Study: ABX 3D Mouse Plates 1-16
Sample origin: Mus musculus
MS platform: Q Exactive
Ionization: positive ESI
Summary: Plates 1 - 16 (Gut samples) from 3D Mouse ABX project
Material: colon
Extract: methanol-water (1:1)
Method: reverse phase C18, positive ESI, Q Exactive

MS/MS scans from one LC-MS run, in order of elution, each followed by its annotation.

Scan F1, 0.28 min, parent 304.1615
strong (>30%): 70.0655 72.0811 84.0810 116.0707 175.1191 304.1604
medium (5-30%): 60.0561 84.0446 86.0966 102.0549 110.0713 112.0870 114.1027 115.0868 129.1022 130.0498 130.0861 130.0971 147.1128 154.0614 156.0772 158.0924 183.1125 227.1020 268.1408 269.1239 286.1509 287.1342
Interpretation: Ion C11H22N5O5+, likely [M+H]+ of C11H21N5O5; structure open.
Ranked candidates for C11H21N5O5 [M+H]+: gamma-Glutamylarginine, N=C(N)NCCCC(NC(=O)CCC(N)C(=O)O)C(=O)O 0.10; something else 0.90

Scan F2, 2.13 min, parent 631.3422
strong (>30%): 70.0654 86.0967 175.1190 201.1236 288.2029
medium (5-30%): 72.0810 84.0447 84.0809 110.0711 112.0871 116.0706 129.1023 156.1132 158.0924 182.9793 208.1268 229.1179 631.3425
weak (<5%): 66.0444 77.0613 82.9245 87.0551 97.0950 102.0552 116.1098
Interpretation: Main product ions: 288.2029 C12H26N5O3+, 86.0967 C5H12N+. Ion formula C26H47N8O10+; adduct and structure open.

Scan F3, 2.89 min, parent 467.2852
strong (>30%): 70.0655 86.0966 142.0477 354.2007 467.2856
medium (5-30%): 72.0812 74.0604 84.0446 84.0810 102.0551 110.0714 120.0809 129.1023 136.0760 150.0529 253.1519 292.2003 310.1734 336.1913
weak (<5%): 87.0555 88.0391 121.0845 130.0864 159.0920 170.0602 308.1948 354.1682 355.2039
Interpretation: Fragments: 354.2007 C15H29N3NaO5+, 142.0477 C4H9NNaO3+, 120.0809 C8H10N+, 86.0966 C5H12N+, 72.0812 C4H10N+, 70.0655 C4H8N+. Ion C21H40N4NaO6+, likely [M+Na]+ of C21H40N4O6; structure open.

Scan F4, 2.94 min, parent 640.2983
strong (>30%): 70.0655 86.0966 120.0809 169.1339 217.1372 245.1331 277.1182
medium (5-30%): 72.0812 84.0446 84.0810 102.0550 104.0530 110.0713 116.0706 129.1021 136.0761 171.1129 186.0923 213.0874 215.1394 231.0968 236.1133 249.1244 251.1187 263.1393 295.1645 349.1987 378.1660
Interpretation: Fragments: 120.0809 C8H10N+, 86.0966 C5H12N+. Ion C29H46N5O9S+, likely [M+H]+ of C29H45N5O9S; structure open.

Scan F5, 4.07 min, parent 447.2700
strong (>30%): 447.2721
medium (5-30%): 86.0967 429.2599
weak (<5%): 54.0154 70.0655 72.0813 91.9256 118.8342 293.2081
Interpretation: Formula only (level 4): C21H38N2O8, [M+H]+.

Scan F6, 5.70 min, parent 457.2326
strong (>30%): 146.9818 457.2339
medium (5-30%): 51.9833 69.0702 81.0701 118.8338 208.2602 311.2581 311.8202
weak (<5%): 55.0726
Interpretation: Ion formula C21H39NaO7P+; adduct and structure open. This ion alone may not settle the call.
